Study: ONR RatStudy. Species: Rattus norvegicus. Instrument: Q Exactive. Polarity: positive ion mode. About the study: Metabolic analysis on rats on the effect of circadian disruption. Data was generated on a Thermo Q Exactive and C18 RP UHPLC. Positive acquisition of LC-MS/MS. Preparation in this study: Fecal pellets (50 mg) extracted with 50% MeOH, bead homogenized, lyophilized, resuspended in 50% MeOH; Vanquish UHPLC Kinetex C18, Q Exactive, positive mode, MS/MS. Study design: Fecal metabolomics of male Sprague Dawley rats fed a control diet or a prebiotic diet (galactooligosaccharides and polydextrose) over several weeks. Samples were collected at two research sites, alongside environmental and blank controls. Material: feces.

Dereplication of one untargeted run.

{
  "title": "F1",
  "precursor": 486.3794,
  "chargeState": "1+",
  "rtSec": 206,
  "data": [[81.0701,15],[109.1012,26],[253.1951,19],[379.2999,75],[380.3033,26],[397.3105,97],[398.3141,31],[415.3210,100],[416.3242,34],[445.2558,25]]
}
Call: Main product ions: 415.3210 C27H43O3+, 397.3105 C27H41O2+. Ion formula C27H52NO6+; adduct and structure open. Class: Steroids and steroid derivatives.

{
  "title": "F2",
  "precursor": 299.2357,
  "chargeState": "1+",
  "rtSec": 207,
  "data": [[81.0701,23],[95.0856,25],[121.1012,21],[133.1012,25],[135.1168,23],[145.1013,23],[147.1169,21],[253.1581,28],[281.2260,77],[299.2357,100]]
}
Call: Ion formula C21H31O+; adduct and structure open.

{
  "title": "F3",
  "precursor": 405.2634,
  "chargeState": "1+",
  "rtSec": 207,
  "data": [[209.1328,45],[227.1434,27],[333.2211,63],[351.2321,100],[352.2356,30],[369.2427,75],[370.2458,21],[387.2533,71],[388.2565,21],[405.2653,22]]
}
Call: Ion formula C24H37O5+; adduct and structure open. Class: Steroids and steroid derivatives.

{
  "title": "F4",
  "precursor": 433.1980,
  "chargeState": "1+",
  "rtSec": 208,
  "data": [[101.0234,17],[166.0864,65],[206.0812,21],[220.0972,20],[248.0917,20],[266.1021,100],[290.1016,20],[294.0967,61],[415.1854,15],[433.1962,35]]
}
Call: Ion formula C22H29N2O7+; adduct and structure open.

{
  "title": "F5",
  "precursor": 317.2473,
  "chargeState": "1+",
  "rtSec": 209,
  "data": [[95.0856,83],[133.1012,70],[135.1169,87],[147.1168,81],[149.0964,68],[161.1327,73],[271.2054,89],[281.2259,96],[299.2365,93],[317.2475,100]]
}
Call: Ion C21H33O2+, likely [M+H]+ of C21H32O2; structure open. Class: Steroids and steroid derivatives.
Structure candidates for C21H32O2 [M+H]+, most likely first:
  3-Hydroxypregn-14-ene-20-one, CC(=O)C1CC=C2C3CCC4CC(O)CCC4(C)C3CCC21C, p=0.14
  C#CC1CC(O)CC2CCC3C4CCC(O)C4(C)CCC3C12C, p=0.06
  pregn-20-yne-3,17-diol, (3alpha,5beta,17alpha)-, C#CC1(O)CCC2C3CCC4CC(O)CCC4(C)C3CCC21C, p=0.04
  CC12CCC(O)CC1CCC1C2CCC23CCC(=O)C2CCC13, p=0.03
  something else, p=0.73

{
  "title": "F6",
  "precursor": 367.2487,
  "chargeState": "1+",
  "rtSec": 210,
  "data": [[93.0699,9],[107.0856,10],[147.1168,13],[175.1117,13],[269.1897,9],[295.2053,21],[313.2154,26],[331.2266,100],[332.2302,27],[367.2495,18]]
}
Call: Main product ions: 331.2266 C21H31O3+, 313.2154 C21H29O2+, 295.2053 C21H27O+, 175.1117 C12H15O+. Ion C21H35O5+, likely [M+H]+ of C21H34O5; structure open. Class: Steroids and steroid derivatives.
Structure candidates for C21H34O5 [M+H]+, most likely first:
  Cortolone, CC12CCC(O)CC1CCC1C2C(=O)CC2(C)C1CCC2(O)C(O)CO, p=0.36
  CC12CC(=O)C3C(CCC4C(O)C(O)CCC43C)C1CCC2C(O)CO (in silico), p=0.03
  something else, p=0.61

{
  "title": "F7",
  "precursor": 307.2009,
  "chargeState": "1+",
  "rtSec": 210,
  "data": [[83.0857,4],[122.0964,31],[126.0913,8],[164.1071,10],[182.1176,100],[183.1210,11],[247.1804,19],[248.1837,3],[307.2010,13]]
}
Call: Best ion formula, uncertain: C17H27N2O3+.

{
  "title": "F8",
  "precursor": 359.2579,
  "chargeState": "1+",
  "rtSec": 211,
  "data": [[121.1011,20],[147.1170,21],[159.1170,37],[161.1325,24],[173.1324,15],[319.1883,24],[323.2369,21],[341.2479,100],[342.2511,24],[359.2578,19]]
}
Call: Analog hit: Muricholic acid | CC(CCC(=O)O)C1CCC2C3C(O)C(O)C4CC(O)CCC4(C)C3CCC12C | [M+H-2H2O]+ | delta -14.0157 | -CH2. Ion formula C23H35O3+. The link is tentative.

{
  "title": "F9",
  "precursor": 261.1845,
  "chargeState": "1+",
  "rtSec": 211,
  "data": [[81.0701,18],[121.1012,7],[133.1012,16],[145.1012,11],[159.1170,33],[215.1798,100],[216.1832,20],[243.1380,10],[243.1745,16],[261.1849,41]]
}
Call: Ion C17H25O2+, likely [M+H]+ of C17H24O2; structure open.

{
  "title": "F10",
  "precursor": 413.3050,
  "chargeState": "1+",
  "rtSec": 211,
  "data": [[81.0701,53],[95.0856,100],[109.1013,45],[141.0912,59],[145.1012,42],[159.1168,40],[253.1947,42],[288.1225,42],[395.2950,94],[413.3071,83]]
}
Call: Fragments: 395.2950 C27H39O2+, 141.0912 C8H13O2+, 95.0856 C7H11+, 81.0701 C6H9+. Ion formula C27H41O3+; adduct and structure open. Class: Steroids and steroid derivatives.

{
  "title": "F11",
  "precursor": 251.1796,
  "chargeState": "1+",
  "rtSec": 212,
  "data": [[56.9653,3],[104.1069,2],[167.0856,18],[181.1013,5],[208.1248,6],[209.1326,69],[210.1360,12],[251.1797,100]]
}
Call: Main product ions: 209.1326 C16H17+, 181.1013 C14H13+, 167.0856 C13H11+. Ion formula C19H23+; adduct and structure open.

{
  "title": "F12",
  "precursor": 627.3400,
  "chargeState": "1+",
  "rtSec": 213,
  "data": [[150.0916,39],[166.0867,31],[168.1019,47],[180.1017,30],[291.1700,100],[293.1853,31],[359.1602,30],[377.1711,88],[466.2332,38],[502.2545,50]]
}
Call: Ion C33H47N4O8+, likely [M+H]+ of C33H46N4O8; structure open. Class: Tetrapyrroles and derivatives.
